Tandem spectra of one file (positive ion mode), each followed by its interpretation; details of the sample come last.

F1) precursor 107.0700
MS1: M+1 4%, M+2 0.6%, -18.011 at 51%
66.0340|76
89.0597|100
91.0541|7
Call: Ion C4H11O3+, likely [M+H]+ of C4H10O3; structure open. Class: Organooxygen compounds. (p = 0.98). Eluted at 0.1 min.
Peak assignments: 89.0597 = C4H9O2+ loss of H2O
Possible structures for C4H10O3 [M+H]+ (probability): Diethylene glycol, OCCOCCO, p=0.46; not listed, p=0.54

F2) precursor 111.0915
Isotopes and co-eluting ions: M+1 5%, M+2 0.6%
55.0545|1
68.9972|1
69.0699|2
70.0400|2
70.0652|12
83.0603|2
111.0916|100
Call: The ion is C6H11N2+. (p = 1.00). Eluted at 0.6 min.
Peak assignments: 55.0545 = C4H7+ loss of C2H4N2; 69.0699 = C5H9+ loss of CH2N2; 70.0652 = C4H8N+ loss of C2H3N; 83.0603 = C4H7N2+ loss of C2H4; 111.0916 = precursor

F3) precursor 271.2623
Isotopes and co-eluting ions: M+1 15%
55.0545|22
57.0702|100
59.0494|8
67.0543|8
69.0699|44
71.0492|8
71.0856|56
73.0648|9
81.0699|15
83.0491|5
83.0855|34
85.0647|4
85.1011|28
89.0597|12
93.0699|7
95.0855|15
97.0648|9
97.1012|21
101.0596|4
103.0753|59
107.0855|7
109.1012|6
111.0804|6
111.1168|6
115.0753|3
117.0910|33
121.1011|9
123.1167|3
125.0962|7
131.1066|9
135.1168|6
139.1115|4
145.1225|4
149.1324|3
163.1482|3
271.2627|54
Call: Ion C17H35O2+, likely [M+H]+ of C17H34O2; structure open. Class: Fatty Acyls. (p = 0.99). Eluted at 0.6 min.
Peak assignments: 55.0545 = C4H7+; 57.0702 = C4H9+; 59.0494 = C3H7O+; 67.0543 = C5H7+; 69.0699 = C5H9+; 71.0492 = C4H7O+; 71.0856 = C5H11+; 73.0648 = C4H9O+; 81.0699 = C6H9+; 83.0491 = C5H7O+; 83.0855 = C6H11+; 85.0647 = C5H9O+; 85.1011 = C6H13+; 93.0699 = C7H9+; 95.0855 = C7H11+; 97.0648 = C6H9O+; 97.1012 = C7H13+; 103.0753 = C5H11O2+; 107.0855 = C8H11+; 109.1012 = C8H13+; 111.0804 = C7H11O+; 111.1168 = C8H15+; 117.0910 = C6H13O2+; 121.1011 = C9H13+; 125.0962 = C8H13O+; 131.1066 = C7H15O2+; 135.1168 = C10H15+; 271.2627 = precursor
Possible structures for C17H34O2 [M+H]+ (probability): Methyl hexadecanoate, CCCCCCCCCCCCCCCC(=O)OC, p=0.19; not listed, p=0.81

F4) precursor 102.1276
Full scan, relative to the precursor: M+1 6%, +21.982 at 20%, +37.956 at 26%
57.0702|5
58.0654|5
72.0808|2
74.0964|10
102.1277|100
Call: Ion C6H16N+, likely [M+H]+ of C6H15N; structure open. Class: Organonitrogen compounds. (p = 0.91). Eluted at 0.7 min.
Peak assignments: 57.0702 = C4H9+ loss of C2H7N; 58.0654 = C3H8N+ loss of C3H8; 72.0808 = C4H10N+ loss of C2H6; 74.0964 = C4H12N+ loss of C2H4; 102.1277 = precursor
Possible structures for C6H15N [M+H]+ (probability): Triethylamine, CCN(CC)CC, p=0.41; hexylamine, CCCCCCN, p=0.11; methanidyl(pentan-2-yl)azanium, [CH2-][NH2+]C(C)CCC, p=0.07; not listed, p=0.41

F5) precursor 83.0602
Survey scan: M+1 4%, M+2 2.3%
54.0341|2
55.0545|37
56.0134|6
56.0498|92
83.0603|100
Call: Ion C4H7N2+, likely [M+H]+ of C4H6N2; structure open. (p = 0.91). Eluted at 0.8 min.
Peak assignments: 56.0498 = C3H6N+ loss of HCN; 83.0603 = precursor
Possible structures for C4H6N2 [M+H]+ (probability): Fomepizole, Cc1cn[nH]c1, p=0.11; 4-methylimidazole, Cc1cnc[nH]1, p=0.04; not listed, p=0.85

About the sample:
Organism or sample type: Mus musculus
Instrument: Thermo Exactive Plus Orbitrap
Genotype: wild type
Material: bone marrow-derived macrophages
Time: 9 h
Treatment: cystine starvation
Method: HILIC, positive mode
Run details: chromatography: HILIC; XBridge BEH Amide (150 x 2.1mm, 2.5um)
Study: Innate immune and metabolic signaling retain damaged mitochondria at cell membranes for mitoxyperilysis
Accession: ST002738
